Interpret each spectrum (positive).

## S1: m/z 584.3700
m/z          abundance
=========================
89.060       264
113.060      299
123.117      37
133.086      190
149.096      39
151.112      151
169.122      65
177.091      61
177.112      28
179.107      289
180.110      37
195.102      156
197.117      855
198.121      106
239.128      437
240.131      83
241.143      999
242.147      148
No confident match or formula. Observed at 11.1 min.

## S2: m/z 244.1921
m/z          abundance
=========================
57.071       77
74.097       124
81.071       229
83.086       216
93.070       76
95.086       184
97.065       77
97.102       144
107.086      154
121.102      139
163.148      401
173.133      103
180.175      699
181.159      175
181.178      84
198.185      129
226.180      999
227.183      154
C13H26NO3+; most likely C13H25NO3 as [M+H]+. No structure assigned. Likely class: Fatty Acyls. Observed at 11.8 min.
Candidates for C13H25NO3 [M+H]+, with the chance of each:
13-amino-13-oxotridecanoic acid, NC(=O)CCCCCCCCCCCC(=O)O (in silico) (21%)
something else (79%)
Peak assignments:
57.071 C4H9+
74.097 C4H12N+
81.071 C6H9+
83.086 C6H11+
93.070 C7H9+
95.086 C7H11+
97.065 C6H9O+
97.102 C7H13+
107.086 C8H11+
121.102 C9H13+
163.148 C12H19+ (CH7NO3 lost)
173.133 C13H17+ (H9NO3 lost)
180.175 C12H22N+ (CH2O2 + H2O lost)
181.159 C12H21O+ (CH5NO2 lost)
198.185 C12H24NO+ (CH2O2 lost)
226.180 C13H24NO2+ (H2O lost)

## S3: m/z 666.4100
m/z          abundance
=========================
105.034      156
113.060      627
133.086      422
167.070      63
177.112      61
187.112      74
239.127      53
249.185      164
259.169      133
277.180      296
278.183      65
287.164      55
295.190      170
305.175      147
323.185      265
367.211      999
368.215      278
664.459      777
No confident match or formula. Observed at 11.9 min.

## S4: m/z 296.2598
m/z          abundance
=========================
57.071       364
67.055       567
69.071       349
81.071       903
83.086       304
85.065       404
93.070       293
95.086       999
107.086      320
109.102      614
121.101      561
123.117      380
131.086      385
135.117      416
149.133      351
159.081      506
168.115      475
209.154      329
Composition C18H34NO2+; not identified further. Observed at 12.1 min.
Peak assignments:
57.071 C4H9+
67.055 C5H7+
69.071 C5H9+
81.071 C6H9+
83.086 C6H11+
85.065 C5H9O+
93.070 C7H9+
95.086 C7H11+
107.086 C8H11+
109.102 C8H13+
121.101 C9H13+
123.117 C9H15+
131.086 C10H11+
135.117 C10H15+
149.133 C11H17+
209.154 C13H21O2+ (C5H13N lost)

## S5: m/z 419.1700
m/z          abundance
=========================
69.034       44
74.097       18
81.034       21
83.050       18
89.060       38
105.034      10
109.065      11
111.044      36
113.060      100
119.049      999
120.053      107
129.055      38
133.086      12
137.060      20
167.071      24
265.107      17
Composition C22H27O8+; not identified further. Likely class: Benzene and substituted derivatives. Observed at 12.1 min.
Candidates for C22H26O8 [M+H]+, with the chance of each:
Cc1ccc(C(=O)OCC(O)C(O)C(O)C(O)COC(=O)c2ccc(C)cc2)cc1 (in silico) (14%)
something else (86%)
Peak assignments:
69.034 C4H5O+
113.060 C6H9O2+
119.049 C8H7O+

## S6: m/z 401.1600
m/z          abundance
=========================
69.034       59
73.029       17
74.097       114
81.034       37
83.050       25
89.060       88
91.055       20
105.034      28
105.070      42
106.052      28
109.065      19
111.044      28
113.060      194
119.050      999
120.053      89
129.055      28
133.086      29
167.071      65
C22H25O7+; most likely C22H24O7 as [M+H]+. No structure assigned. Likely class: Benzene and substituted derivatives. Observed at 12.1 min.
Peak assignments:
69.034 C4H5O+
89.060 C4H9O2+
105.070 C8H9+
113.060 C6H9O2+
119.050 C8H7O+
167.071 C9H11O3+

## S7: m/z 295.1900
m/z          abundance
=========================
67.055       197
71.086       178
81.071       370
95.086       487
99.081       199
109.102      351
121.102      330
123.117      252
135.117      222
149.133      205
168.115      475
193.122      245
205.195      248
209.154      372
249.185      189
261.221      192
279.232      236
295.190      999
Composition C17H27O4+; not identified further. Observed at 12.2 min.
Peak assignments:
67.055 C5H7+
71.086 C5H11+
81.071 C6H9+
95.086 C7H11+
99.081 C6H11O+
109.102 C8H13+
121.102 C9H13+
123.117 C9H15+
135.117 C10H15+
149.133 C11H17+
193.122 C12H17O2+
205.195 C15H25+ (C2H2O4 lost)
209.154 C13H21O2+ (C4H6O2 lost)
249.185 C16H25O2+ (CH2O2 lost)
295.190 precursor

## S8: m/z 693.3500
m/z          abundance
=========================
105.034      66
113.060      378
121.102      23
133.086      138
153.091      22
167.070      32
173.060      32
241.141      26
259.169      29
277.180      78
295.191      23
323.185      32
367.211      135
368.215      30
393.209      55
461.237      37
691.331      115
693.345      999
Unknown. Observed at 12.2 min.

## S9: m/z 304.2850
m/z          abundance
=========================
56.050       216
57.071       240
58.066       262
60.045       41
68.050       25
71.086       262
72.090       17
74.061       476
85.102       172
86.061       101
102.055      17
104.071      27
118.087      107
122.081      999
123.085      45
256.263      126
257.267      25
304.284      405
Composition C17H38NO3+; not identified further. Observed at 12.5 min.
Peak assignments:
56.050 C3H6N+
57.071 C4H9+
58.066 C3H8N+
60.045 C2H6NO+
71.086 C5H11+
74.061 C3H8NO+
85.102 C6H13+
86.061 C4H8NO+
118.087 C5H12NO2+
122.081 C4H12NO3+
304.284 precursor

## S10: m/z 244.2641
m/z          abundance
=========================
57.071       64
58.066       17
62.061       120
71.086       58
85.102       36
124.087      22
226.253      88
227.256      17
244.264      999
C15H34NO+; most likely C15H33NO as [M+H]+. No structure assigned. Observed at 12.6 min.
Candidates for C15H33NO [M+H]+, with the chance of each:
2-(tridecan-2-ylamino)ethanol, CCCCCCCCCCCC(C)NCCO (15%)
something else (85%)
Peak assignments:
57.071 C4H9+
58.066 C3H8N+
62.061 C2H8NO+
71.086 C5H11+
85.102 C6H13+
226.253 C15H32N+ (H2O lost)
244.264 precursor

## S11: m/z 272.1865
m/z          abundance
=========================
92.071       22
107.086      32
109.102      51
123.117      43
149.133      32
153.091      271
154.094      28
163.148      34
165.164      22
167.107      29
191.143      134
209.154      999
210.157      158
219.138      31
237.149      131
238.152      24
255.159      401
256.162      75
Composition C14H26NO4+; not identified further. Observed at 12.7 min.
Peak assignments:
109.102 C8H13+
123.117 C9H15+
153.091 C9H13O2+
191.143 C13H19O+ (CH7NO3 lost)
209.154 C13H21O2+ (CH5NO2 lost)
237.149 C14H21O3+ (H2O + NH3 lost)
255.159 C14H23O4+ (NH3 lost)

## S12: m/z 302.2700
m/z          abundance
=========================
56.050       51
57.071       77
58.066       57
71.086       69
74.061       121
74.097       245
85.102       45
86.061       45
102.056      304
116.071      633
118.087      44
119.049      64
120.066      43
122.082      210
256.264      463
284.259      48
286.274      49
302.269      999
Composition C17H36NO3+; not identified further. Observed at 12.9 min.
Peak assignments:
56.050 C3H6N+
57.071 C4H9+
58.066 C3H8N+
71.086 C5H11+
74.061 C3H8NO+
74.097 C4H12N+
85.102 C6H13+
86.061 C4H8NO+
102.056 C4H8NO2+
116.071 C5H10NO2+
118.087 C5H12NO2+
120.066 C4H10NO3+
122.082 C4H12NO3+
256.264 C16H34NO+ (CH2O2 lost)
284.259 C17H34NO2+ (H2O lost)
302.269 precursor

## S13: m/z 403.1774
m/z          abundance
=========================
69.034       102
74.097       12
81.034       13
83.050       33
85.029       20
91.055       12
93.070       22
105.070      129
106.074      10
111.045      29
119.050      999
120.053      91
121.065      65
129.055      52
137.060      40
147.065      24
C22H27O7+; most likely C22H26O7 as [M+H]+. No structure assigned. Likely class: Benzene and substituted derivatives. Observed at 13.0 min.
Candidates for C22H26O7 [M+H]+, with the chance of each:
Cc1ccc(C2OC3COC(c4ccc(CO)cc4)OC3C(C(O)CO)O2)cc1 (in silico) (6%)
Cc1ccc(C2OCC3OC(c4ccc(CO)cc4)OC(C(O)CO)C3O2)cc1 (in silico) (4%)
Cc1ccc(C(=O)OCC(O)C(O)C(O)C2COC(c3ccc(C)cc3)O2)cc1 (in silico) (4%)
something else (86%)
Peak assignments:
69.034 C4H5O+
105.070 C8H9+
119.050 C8H7O+
121.065 C8H9O+
129.055 C6H9O3+
137.060 C8H9O2+

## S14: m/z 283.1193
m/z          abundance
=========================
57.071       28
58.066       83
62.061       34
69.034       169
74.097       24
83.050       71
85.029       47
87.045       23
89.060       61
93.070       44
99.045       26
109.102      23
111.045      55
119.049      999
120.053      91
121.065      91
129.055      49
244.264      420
C14H19O6+; most likely C14H18O6 as [M+H]+. No structure assigned. Observed at 13.2 min.
Peak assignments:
69.034 C4H5O+
83.050 C5H7O+
85.029 C4H5O2+
89.060 C4H9O2+
93.070 C7H9+
111.045 C6H7O2+
119.049 C8H7O+
121.065 C8H9O+
129.055 C6H9O3+

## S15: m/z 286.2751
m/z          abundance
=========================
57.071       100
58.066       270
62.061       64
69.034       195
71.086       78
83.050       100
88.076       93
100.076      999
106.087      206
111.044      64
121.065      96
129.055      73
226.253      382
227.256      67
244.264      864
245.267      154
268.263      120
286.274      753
Composition C17H36NO2+; not identified further. Observed at 13.3 min.
Peak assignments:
57.071 C4H9+
58.066 C3H8N+
62.061 C2H8NO+
69.034 C4H5O+
71.086 C5H11+
83.050 C5H7O+
88.076 C4H10NO+
100.076 C5H10NO+
106.087 C4H12NO2+
226.253 C15H32N+ (C2H4O2 lost)
244.264 C15H34NO+ (C2H2O lost)
268.263 C17H34NO+ (H2O lost)
286.274 precursor

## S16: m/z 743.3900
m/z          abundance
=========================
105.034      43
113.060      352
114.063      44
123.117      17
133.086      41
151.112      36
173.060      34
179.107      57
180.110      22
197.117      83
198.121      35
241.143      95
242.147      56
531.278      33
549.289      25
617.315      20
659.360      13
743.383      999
Unassigned. Observed at 13.4 min.

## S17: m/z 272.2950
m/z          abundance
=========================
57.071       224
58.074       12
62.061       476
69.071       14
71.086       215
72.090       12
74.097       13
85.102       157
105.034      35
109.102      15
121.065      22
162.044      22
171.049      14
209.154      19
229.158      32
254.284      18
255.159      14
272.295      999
C17H38NO+; most likely C17H37NO as [M+H]+. No structure assigned. Observed at 13.5 min.
Candidates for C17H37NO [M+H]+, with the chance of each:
CCCCCCCCCCCCCC(C)NCCO (in silico) (12%)
2-pentadecoxyethanamine, CCCCCCCCCCCCCCCOCCN (10%)
something else (78%)
Peak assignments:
57.071 C4H9+
62.061 C2H8NO+
71.086 C5H11+
85.102 C6H13+
272.295 precursor

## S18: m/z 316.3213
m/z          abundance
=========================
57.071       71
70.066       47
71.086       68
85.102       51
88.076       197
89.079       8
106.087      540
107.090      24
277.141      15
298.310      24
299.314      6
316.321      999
Composition C19H42NO2+; not identified further. Observed at 13.5 min.
Peak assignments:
57.071 C4H9+
71.086 C5H11+
85.102 C6H13+
316.321 precursor

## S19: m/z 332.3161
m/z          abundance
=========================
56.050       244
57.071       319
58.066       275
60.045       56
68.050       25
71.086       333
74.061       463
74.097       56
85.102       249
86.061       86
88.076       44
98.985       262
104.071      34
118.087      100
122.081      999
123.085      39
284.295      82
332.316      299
Composition C19H42NO3+; not identified further. Observed at 13.5 min.
Peak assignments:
56.050 C3H6N+
57.071 C4H9+
58.066 C3H8N+
60.045 C2H6NO+
71.086 C5H11+
74.061 C3H8NO+
74.097 C4H12N+
85.102 C6H13+
86.061 C4H8NO+
88.076 C4H10NO+
118.087 C5H12NO2+
122.081 C4H12NO3+
284.295 C18H38NO+ (CH4O2 lost)
332.316 precursor

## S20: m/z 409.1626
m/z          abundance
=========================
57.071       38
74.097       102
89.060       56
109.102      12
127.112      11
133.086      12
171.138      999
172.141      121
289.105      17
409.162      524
C22H26NaO6+; most likely C22H26O6 as [M+Na]+. No structure assigned. This ion alone may not settle the call. Observed at 13.5 min.
Peak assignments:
171.138 C10H19O2+
409.162 precursor

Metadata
Species: Theonella swinhoei
MS platform: Q Exactive
Strain: yellow chemotype
Data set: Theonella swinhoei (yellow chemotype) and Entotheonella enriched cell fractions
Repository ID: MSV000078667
